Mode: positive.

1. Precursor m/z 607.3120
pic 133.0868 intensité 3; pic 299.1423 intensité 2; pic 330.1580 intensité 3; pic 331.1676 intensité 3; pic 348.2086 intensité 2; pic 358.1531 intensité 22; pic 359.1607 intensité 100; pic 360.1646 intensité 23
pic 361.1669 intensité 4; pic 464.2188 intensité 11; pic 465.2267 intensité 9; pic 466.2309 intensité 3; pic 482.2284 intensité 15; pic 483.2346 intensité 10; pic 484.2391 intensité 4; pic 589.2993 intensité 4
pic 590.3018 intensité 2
Likely formula C33H42N4O7 ([M+H]+, ion C33H43N4O7+). Class: Tetrapyrroles and derivatives. It comes off at 4.0 min.
Peaks:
  482.2284 = C26H32N3O6+ (C7H11NO lost)
  465.2267 = C28H33O6+ (C5H10N4O lost)
  464.2188 = C26H30N3O5+ (C7H13NO2 lost)
  359.1607 = C19H23N2O5+
  358.1531 = C19H22N2O5+•

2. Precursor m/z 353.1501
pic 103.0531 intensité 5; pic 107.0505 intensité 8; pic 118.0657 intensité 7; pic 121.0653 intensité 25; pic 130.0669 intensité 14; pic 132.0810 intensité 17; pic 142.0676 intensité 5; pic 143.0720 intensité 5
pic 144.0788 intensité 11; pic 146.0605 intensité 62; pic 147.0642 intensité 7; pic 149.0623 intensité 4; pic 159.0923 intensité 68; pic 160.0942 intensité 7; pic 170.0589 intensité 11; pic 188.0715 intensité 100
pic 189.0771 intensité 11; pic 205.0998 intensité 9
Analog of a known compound (O=C(CCc1ccccc1)NC(Cc1c[nH]c2ccccc12)C(=O)O); mass difference +15.9949, +O. Formula C20H20N2O4, [M+H]+. Suggests an extra oxygen (hydroxylated or oxidized form). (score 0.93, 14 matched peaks). It comes off at 4.2 min.
Peaks:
  188.0715 = C11H10NO2+ (C9H11NO2 lost)
  170.0589 = C8H10O4+•
  159.0923 = C10H11N2+ (C10H10O4 lost)
  146.0605 = C9H8NO+
  143.0720 = C7H11O3+
  132.0810 = C9H10N+
  121.0653 = C8H9O+
  118.0657 = C8H8N+
  107.0505 = C7H7O+

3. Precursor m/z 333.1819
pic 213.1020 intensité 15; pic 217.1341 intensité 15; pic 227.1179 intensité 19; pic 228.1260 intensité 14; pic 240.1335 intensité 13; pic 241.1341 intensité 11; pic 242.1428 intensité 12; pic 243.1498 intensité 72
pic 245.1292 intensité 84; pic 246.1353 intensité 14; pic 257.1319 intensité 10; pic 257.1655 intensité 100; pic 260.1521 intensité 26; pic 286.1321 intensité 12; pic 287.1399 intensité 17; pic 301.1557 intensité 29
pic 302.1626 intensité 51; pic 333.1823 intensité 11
Likely formula C18H24N2O4 ([M+H]+, ion C18H25N2O4+). It comes off at 4.2 min.
Peaks:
  333.1823 = precursor
  302.1626 = C17H22N2O3+•
  301.1557 = C17H21N2O3+ (CH4O lost)
  287.1399 = C16H19N2O3+ (C2H6O lost)
  286.1321 = C16H18N2O3+•
  260.1521 = C15H20N2O2+•
  257.1655 = C16H21N2O+ (C2H4O3 lost)
  245.1292 = C14H17N2O2+ (C4H8O2 lost)
  243.1498 = C15H19N2O+ (C3H6O3 lost)
  242.1428 = C15H18N2O+•
  241.1341 = C15H17N2O+ (C3H8O3 lost)
  228.1260 = C14H16N2O+•
  227.1179 = C14H15N2O+ (C4H10O3 lost)
  217.1341 = C13H17N2O+ (C5H8O3 lost)
  213.1020 = C13H13N2O+ (C5H12O3 lost)

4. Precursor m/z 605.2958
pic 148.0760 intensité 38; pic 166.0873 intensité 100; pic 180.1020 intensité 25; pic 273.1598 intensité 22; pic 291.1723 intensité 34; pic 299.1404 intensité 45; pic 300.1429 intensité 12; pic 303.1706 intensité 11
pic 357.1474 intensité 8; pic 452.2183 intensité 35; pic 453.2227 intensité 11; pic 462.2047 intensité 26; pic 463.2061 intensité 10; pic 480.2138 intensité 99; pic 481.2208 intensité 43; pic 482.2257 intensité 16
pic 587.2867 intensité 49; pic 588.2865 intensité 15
Likely formula C33H40N4O7 ([M+H]+, ion C33H41N4O7+). Class: Tetrapyrroles and derivatives. It comes off at 4.7 min.
Peaks:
  587.2867 = C33H39N4O6+ (H2O lost)
  481.2208 = C28H33O7+ (C5H8N4 lost)
  480.2138 = C26H30N3O6+ (C7H11NO lost)
  452.2183 = C25H30N3O5+ (C8H11NO2 lost)
  303.1706 = C17H23N2O3+
  299.1404 = C17H19N2O3+
  291.1723 = C16H23N2O3+
  273.1598 = C16H21N2O2+
  180.1020 = C10H14NO2+
  166.0873 = C9H12NO2+
  148.0760 = C9H10NO+

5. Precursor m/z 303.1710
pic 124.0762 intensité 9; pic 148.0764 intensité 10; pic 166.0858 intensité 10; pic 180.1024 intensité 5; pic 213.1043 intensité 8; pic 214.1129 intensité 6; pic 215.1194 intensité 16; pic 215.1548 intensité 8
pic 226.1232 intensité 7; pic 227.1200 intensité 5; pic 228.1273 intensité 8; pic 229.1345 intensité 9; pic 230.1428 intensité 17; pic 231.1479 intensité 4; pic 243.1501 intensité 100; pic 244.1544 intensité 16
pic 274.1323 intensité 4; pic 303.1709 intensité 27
The ion is C17H23N2O3+. Class: Tetrapyrroles and derivatives. It comes off at 4.7 min.
Peaks:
  303.1709 = precursor
  243.1501 = C15H19N2O+ (C2H4O2 lost)
  230.1428 = C14H18N2O+•
  229.1345 = C14H17N2O+ (C3H6O2 lost)
  227.1200 = C14H15N2O+ (C3H8O2 lost)
  226.1232 = C15H16NO+ (C2H7NO2 lost)
  215.1548 = C14H19N2+ (C3H4O3 lost)
  215.1194 = C13H15N2O+ (C4H8O2 lost)
  213.1043 = C13H13N2O+ (C4H10O2 lost)
  180.1024 = C10H14NO2+ (C7H9NO lost)
  166.0858 = C9H12NO2+ (C8H11NO lost)
  148.0764 = C9H10NO+ (C8H13NO2 lost)
  124.0762 = C7H10NO+ (C10H13NO2 lost)

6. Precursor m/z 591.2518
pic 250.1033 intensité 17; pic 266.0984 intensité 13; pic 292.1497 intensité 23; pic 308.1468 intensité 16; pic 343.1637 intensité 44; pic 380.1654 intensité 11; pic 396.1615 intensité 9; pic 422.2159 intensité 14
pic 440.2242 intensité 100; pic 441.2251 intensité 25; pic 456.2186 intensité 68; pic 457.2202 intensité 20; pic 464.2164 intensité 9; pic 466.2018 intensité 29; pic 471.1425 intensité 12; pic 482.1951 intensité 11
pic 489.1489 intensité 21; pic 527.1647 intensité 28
Likely formula C33H35FN2O7 ([M+H]+, ion C33H36FN2O7+). It comes off at 5.0 min.
Peaks:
  489.1489 = C27H22FN2O6+ (C6H14O lost)
  482.1951 = C30H28NO5+ (C3H8FNO2 lost)
  471.1425 = C28H23O7+ (C5H13FN2 lost)
  292.1497 = C20H19FN+
  250.1033 = C17H13FN+

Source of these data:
Organism or sample type: Homo sapiens
Acquired on: impact
Study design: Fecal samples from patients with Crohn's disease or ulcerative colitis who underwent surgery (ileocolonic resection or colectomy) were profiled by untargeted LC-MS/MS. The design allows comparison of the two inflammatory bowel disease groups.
Sample: clinical group: ulcerative colitis; treatment: surgery (ileocolonic resection or colectomy); material: feces
Project: SEED Grants - IBD Fecal
Tags: GNPS, IBD, Fecal, Metabolomics
